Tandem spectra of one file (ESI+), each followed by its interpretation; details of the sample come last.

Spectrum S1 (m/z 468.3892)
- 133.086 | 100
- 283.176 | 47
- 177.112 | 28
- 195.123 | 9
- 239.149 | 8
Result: Likely formula C24H50O7 ([M+NH4]+, ion C24H54NO7+). Likely class: Organooxygen compounds. Confidence 0.96. Eluted at 7.1 min.
Structure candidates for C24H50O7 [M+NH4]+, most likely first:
- Hexaethylene glycol monododecyl ether, CCCCCCCCCCCCOCCOCCOCCOCCOCCOCCO: 0.30
- CCCCCCCCCCC(C)OCCOCCOCCOCCOCCOCCO (in silico): 0.07
- CC(C)CC(C)CC(CC(C)C)OCCOCCOCCOCCOCCOCCO: 0.07
- none of these: 0.56
Annotated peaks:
- 195.123: C8H19O5+
- 239.149: C10H23O6+
- 283.176: C12H27O7+

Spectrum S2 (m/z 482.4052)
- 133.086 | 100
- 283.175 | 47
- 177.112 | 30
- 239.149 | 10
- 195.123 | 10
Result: Likely formula C25H52O7 ([M+NH4]+, ion C25H56NO7+). Confidence 0.90. Eluted at 7.7 min.
Structure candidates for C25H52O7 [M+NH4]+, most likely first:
- CCCCCCCCCCCCCOCCOCCOCCOCCOCCOCCO: 0.24
- CCCCCCCCCCCC(C)OCCOCCOCCOCCOCCOCCO (in silico): 0.08
- none of these: 0.68
Annotated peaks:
- 195.123: C8H19O5+
- 239.149: C10H23O6+
- 283.175: C12H27O7+

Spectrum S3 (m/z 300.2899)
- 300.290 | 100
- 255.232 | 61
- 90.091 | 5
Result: The ion is C18H38NO2+. Confidence 1.00. Eluted at 9.8 min.
Annotated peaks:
- 90.091: C4H12NO+
- 255.232: C16H31O2+ (loss of C2H7N)
- 300.290: C18H38NO2+ precursor

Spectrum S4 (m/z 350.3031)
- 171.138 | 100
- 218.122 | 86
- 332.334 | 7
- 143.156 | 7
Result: The ion is C20H41NNaO2+. Another ion of the same compound would help confirm this. Confidence 0.94. Eluted at 10.8 min.
Annotated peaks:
- 171.138: C10H19O2+

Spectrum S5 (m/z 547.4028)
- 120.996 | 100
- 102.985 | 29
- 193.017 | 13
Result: Best ion formula, uncertain: C30H59O6S+. Confidence 0.88. Eluted at 16.7 min.
Annotated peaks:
- 102.985: C3H3O2S+
- 120.996: C3H5O3S+
- 193.017: C6H9O5S+

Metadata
Organism or sample type: Homo sapiens
Instrument: LTQ Velos ETD
Sample: material: cerebrospinal fluid; method: LC-MS/MS lipidomics, positive mode; clinical group: reference population, no known metabolic disease
Project: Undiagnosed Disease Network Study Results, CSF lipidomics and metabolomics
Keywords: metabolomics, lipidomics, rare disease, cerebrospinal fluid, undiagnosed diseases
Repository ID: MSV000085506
